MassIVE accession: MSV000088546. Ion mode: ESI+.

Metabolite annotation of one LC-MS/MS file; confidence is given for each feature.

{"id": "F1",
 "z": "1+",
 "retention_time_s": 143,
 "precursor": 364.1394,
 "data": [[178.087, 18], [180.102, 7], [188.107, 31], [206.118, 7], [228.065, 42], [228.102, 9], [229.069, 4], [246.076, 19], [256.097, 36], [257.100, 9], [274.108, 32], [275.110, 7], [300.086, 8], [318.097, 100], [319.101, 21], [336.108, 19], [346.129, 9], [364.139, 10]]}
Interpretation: Likely formula C18H21NO7 ([M+H]+, ion C18H22NO7+). (p = 0.94).
Peak assignments: 178.087 C10H12NO2+; 180.102 C10H14NO2+; 188.107 C12H14NO+; 206.118 C12H16NO2+; 228.065 C13H10NO3+; 228.102 C14H14NO2+; 246.076 C13H12NO4+; 256.097 C15H14NO3+; 274.108 C15H16NO4+; 300.086 C16H14NO5+; 318.097 C16H16NO6+; 336.108 C16H18NO7+; 346.129 C18H20NO6+; 364.139 C18H22NO7+ (precursor)

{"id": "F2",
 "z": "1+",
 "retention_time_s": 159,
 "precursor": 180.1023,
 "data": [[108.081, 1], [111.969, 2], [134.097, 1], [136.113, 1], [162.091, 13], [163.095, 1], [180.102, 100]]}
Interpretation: The ion is C10H14NO2+. (p = 1.00).
Peak assignments: 108.081 C7H10N+; 134.097 C9H12N+; 136.113 C9H14N+; 162.091 C10H12NO+; 180.102 C10H14NO2+ (precursor)

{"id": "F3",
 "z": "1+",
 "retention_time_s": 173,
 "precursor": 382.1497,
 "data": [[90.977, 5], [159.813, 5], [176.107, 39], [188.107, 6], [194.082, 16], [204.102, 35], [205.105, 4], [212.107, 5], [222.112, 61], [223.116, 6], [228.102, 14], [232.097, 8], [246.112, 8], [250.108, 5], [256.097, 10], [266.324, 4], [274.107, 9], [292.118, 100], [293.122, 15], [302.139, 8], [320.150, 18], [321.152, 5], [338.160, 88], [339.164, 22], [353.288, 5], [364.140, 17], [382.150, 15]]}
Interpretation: The ion is C18H24NO8+. (p = 0.92).
Peak assignments: 176.107 C11H14NO+; 188.107 C12H14NO+; 194.082 C10H12NO3+; 204.102 C12H14NO2+; 212.107 C14H14NO+; 222.112 C12H16NO3+; 228.102 C14H14NO2+; 232.097 C13H14NO3+; 246.112 C14H16NO3+; 250.108 C13H16NO4+; 256.097 C15H14NO3+; 274.107 C15H16NO4+; 292.118 C15H18NO5+; 302.139 C17H20NO4+; 320.150 C17H22NO5+; 338.160 C17H24NO6+; 364.140 C18H22NO7+; 382.150 C18H24NO8+ (precursor)

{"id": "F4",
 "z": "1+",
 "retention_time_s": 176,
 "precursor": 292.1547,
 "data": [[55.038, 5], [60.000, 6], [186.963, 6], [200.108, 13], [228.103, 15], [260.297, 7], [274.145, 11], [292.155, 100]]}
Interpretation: Best ion formula, uncertain: C16H22NO4+. (p = 0.89).
Peak assignments: 200.108 C13H14NO+; 228.103 C14H14NO2+; 274.145 C16H20NO3+; 292.155 C16H22NO4+ (precursor)
Candidates for C16H21NO4 [M+H]+, with the chance of each: COC1OC(OC)C2C(c3c(C)cc(C)cc3C)=NOC12: 20%; CCOC(=O)CC1=C(O)c2ccc(C)cc2N(CC)C1O: 3%; none of these: 77%

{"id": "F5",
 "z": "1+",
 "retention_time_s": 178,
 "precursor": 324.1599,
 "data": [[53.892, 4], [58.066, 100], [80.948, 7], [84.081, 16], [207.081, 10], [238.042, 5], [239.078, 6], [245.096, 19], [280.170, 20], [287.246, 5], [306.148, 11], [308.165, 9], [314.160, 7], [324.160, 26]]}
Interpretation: Likely formula C20H21NO3 ([M+H]+, ion C20H22NO3+). (p = 0.76).
Peak assignments: 58.066 C3H8N+; 84.081 C5H10N+; 207.081 C15H11O+; 245.096 C18H13O+; 280.170 C19H22NO+; 306.148 C20H20NO2+; 324.160 C20H22NO3+ (precursor)
Candidates for C20H21NO3 [M+H]+, with the chance of each: CN(C)CCC=C1c2ccccc2COc2ccc(C(=O)O)cc21: 40%; none of these: 60%

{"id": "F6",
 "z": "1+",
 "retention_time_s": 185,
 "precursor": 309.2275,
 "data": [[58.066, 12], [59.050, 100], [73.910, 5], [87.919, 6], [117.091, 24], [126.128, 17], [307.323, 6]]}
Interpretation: Likely formula C15H32O6 ([M+H]+, ion C15H33O6+). (p = 0.96).
Peak assignments: 59.050 C3H7O+; 117.091 C6H13O2+
Candidates for C15H32O6 [M+H]+, with the chance of each: PPG (5), CC(O)COC(C)COC(C)COC(C)COC(C)CO: 28%; CC(O)COCC(C)OC(C)COCC(C)OC(C)CO: 8%; CC(O)COC(C)COCC(C)OCC(C)OCC(C)O: 4%; OCCCOCCCOCCCOCCCOCCCO: 3%; none of these: 57%

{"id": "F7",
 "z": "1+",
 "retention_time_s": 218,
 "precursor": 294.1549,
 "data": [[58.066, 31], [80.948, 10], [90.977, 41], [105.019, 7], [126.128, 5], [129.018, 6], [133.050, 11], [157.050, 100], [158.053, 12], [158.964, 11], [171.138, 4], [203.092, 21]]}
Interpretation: The ion is C12H24NO7+. (p = 1.00).
Peak assignments: 105.019 C3H5O4+; 129.018 C5H5O4+; 133.050 C5H9O4+; 157.050 C7H9O4+; 171.138 C10H19O2+; 203.092 C9H15O5+

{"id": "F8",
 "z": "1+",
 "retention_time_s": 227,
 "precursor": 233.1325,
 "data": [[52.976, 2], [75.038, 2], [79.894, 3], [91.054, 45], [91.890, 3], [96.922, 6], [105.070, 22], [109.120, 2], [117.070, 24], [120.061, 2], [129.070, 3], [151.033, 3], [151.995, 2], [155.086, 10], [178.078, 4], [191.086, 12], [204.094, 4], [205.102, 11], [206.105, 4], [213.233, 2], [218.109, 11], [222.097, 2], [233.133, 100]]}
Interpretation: The ion is C18H17+. (p = 1.00).
Peak assignments: 91.054 C7H7+; 105.070 C8H9+; 117.070 C9H9+; 129.070 C10H9+; 155.086 C12H11+; 191.086 C15H11+; 205.102 C16H13+; 218.109 C17H14+•; 233.133 C18H17+ (precursor)

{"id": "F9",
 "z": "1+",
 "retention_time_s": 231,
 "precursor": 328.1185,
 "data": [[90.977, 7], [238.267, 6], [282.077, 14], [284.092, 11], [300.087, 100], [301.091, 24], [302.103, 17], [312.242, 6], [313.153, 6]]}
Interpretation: Likely formula C18H17NO5 ([M+H]+, ion C18H18NO5+). (p = 0.91).
Peak assignments: 282.077 C16H12NO4+; 284.092 C16H14NO4+; 300.087 C16H14NO5+; 302.103 C16H16NO5+

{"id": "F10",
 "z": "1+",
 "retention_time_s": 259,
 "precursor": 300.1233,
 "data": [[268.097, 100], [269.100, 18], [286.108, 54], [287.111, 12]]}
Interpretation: Likely formula C17H17NO4 ([M+H]+, ion C17H18NO4+). (p = 0.97).
Peak assignments: 268.097 C16H14NO3+; 286.108 C16H16NO4+
Candidates for C17H17NO4 [M+H]+, with the chance of each: COC(=O)c1cc2cc3c4c(c2oc1=O)CCCN4CCC3 (in silico): 20%; none of these: 80%
